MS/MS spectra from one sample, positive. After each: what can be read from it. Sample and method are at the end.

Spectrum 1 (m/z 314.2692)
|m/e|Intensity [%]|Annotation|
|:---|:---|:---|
|81.0701|1||
|95.0856|18|C7H11+|
|97.1013|10|C7H13+|
|112.1122|2||
|122.0965|2||
|123.0805|3||
|140.1071|40|C8H14NO+|
|156.1749|2||
|158.1177|100|C8H16NO2+|
|296.2372|1||
Assignment: The ion is C18H36NO3+. Estimated probability 1.00. Eluted at 476 s.

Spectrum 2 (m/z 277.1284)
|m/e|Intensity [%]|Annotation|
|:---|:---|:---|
|87.0080|1|C3H3O3+|
|105.0183|9|C3H5O4+|
|111.0078|1|C5H3O3+|
|115.0389|3|C5H7O3+|
|121.1012|1||
|129.0183|11|C5H5O4+|
|133.0496|17|C5H9O4+|
|139.0027|4||
|157.0149|2||
|157.0497|100|C7H9O4+|
|185.0449|1||
|203.0913|2|C9H15O5+|
|259.1335|1||
Assignment: [M+H]+ of Triethyl citrate (C12H20O7); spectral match. C(O)(CC(=O)OCC)(CC(=O)OCC)C(=O)OCC Regioisomers cannot be ruled out by MS2. Eluted at 474 s.

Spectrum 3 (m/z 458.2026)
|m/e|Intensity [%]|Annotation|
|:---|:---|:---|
|83.0495|4||
|87.0444|3||
|89.0601|9|C4H9O2+|
|91.0546|3||
|93.0703|5|C7H9+|
|95.0496|4|C6H7O+|
|95.0858|6|C7H11+|
|97.0653|7|C6H9O+|
|99.0447|3||
|99.0808|5|C6H11O+|
|105.0706|3||
|107.0858|5|C8H11+|
|109.1013|4||
|111.0445|6|C6H7O2+|
|119.0492|14|C8H7O+|
|119.0859|4||
|121.1012|3||
|131.0862|4|C10H11+|
|133.1017|3||
|135.0810|4|C9H11O+|
|137.0970|3||
|149.0234|28|C8H5O3+|
|155.0705|21|C8H11O3+|
|157.1016|3||
|159.0807|3||
|187.0966|100|C9H15O4+|
|192.1384|52|C12H18NO+|
|193.0505|6|C10H9O4+|
|193.1229|3||
|207.1382|4|C13H19O2+|
|211.1500|3||
|217.1240|3||
|235.1338|6|C14H19O3+|
|267.1593|10|C15H23O4+|
|270.2438|7||
|363.1831|3||
Assignment: The ion is C21H32NO10+. Estimated probability 0.98. Eluted at 474 s.

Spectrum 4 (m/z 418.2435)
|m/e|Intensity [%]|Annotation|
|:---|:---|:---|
|83.0493|5|C5H7O+|
|101.0598|21|C5H9O2+|
|107.0856|1||
|111.0441|46|C6H7O2+|
|117.0546|1||
|119.0493|4||
|119.0856|1||
|129.0547|51|C6H9O3+|
|147.0653|29|C6H11O4+|
|153.0909|1||
|163.0392|1||
|165.0913|1||
|183.1017|26|C10H15O3+|
|192.1384|20|C12H18NO+|
|201.1122|100|C10H17O4+|
|206.1542|2||
|224.1648|5|C13H22NO2+|
|227.1466|8||
|255.1592|5|C14H23O4+|
|311.1491|3||
|329.1596|10|C16H25O7+|
|347.1690|2||
|383.2127|1||
|401.2177|24|C20H33O8+|
Assignment: The ion is C20H36NO8+. Estimated probability 1.00. Eluted at 485 s.

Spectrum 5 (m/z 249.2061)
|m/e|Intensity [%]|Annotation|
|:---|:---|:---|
|81.0701|6|C6H9+|
|83.0493|6|C5H7O+|
|93.0700|6|C7H9+|
|95.0856|6|C7H11+|
|97.0648|6|C6H9O+|
|97.1012|10|C7H13+|
|99.0806|8|C6H11O+|
|101.0962|9|C6H13O+|
|107.0855|8|C8H11+|
|111.0441|23||
|115.0755|20|C6H11O2+|
|115.1118|59|C7H15O+|
|117.0911|100|C6H13O2+|
|119.0856|10|C9H11+|
|121.1012|8|C9H13+|
|129.0547|6||
|131.0856|6||
|133.1011|8|C10H13+|
|143.0704|10||
|145.1011|8||
|147.0808|6||
|147.1170|7|C11H15+|
|149.0599|10||
|155.0703|10||
|157.0497|27||
|161.0811|7||
|161.1326|6|C12H17+|
|173.0811|7||
|173.1537|13|C10H21O2+|
|175.1116|7||
|187.0965|9||
|189.0909|8||
|189.1276|11||
|203.1430|9||
|217.1074|9||
|231.1382|20||
Assignment: Ion C13H29O4+, likely [M+H]+ of C13H28O4; structure open. Class: Organooxygen compounds. Estimated probability 0.90. Eluted at 490 s.

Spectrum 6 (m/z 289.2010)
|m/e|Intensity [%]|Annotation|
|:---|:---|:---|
|79.0545|5|C6H7+|
|81.0701|25|C6H9+|
|83.0493|5|C5H7O+|
|85.1013|9|C6H13+|
|91.0543|4||
|93.0700|4|C7H9+|
|95.0856|15|C7H11+|
|97.0649|4||
|99.0805|11|C6H11O+|
|101.0598|5|C5H9O2+|
|105.0699|4|C8H9+|
|107.0855|4||
|109.0649|7|C7H9O+|
|109.1012|7|C8H13+|
|111.0441|16|C6H7O2+|
|113.0961|10|C7H13O+|
|115.0755|6|C6H11O2+|
|119.0856|8|C9H11+|
|121.1012|4|C9H13+|
|123.0805|9|C8H11O+|
|127.0754|4||
|129.0547|8|C6H9O3+|
|133.1013|5|C10H13+|
|137.0962|6|C9H13O+|
|141.0910|19|C8H13O2+|
|155.1067|11|C9H15O2+|
|172.1333|22||
|173.1174|6|C9H17O3+|
|175.1483|8|C13H19+|
|177.1275|24|C12H17O+|
|193.1588|32|C13H21O+|
|203.1433|4|C14H19O+|
|221.1538|100|C14H21O2+|
|239.1642|10|C14H23O3+|
|253.1801|17|C15H25O3+|
|271.1693|4||
Assignment: Ion C15H29O5+, likely [M+H]+ of C15H28O5; structure open. Estimated probability 0.98. Eluted at 487 s.

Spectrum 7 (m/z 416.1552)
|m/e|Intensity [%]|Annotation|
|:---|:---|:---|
|117.0546|78|C5H9O3+|
|119.0493|1||
|135.0439|2||
|149.0234|19|C8H5O3+|
|163.0390|100|C9H7O3+|
|192.1383|5|C12H18NO+|
|193.0496|8|C10H9O4+|
|207.0653|25|C11H11O4+|
|225.1093|1||
|239.0817|1||
|265.0708|7|C13H13O6+|
|283.0814|46|C13H15O7+|
|309.0970|34|C15H17O7+|
Assignment: Ion C18H26NO10+, likely [M+NH4]+ of C18H22O10; structure open. Estimated probability 0.99. Eluted at 484 s.

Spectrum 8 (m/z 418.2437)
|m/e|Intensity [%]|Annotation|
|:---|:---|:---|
|83.0493|5|C5H7O+|
|101.0598|20|C5H9O2+|
|111.0441|47|C6H7O2+|
|119.0492|3||
|129.0547|52|C6H9O3+|
|147.0653|30|C6H11O4+|
|183.1017|25|C10H15O3+|
|192.1384|14||
|201.1122|100|C10H17O4+|
|227.1467|6||
|255.1592|5|C14H23O4+|
|311.1494|3||
|329.1597|10||
|347.1686|1||
|383.2089|2||
|401.2175|22|C20H33O8+|
Assignment: C20H32O8, [M+NH4]+: (AA-BD)2 cylic or an isomer (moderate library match). O=C1CCCCC(=O)OCCCCOC(=O)CCCCC(=O)OCCCCO1. Eluted at 479 s.

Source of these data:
Source given for the study: environmental samples
MS platform: Q Exactive
Preparation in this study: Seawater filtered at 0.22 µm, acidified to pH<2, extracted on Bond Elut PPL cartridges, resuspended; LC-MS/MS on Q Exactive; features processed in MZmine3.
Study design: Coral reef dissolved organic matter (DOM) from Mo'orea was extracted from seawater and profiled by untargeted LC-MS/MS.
Method: Q Exactive LC-MS/MS, PPL extract
Setting: coral reef, Mo'orea
Material: seawater DOM (PPL extract)
Title: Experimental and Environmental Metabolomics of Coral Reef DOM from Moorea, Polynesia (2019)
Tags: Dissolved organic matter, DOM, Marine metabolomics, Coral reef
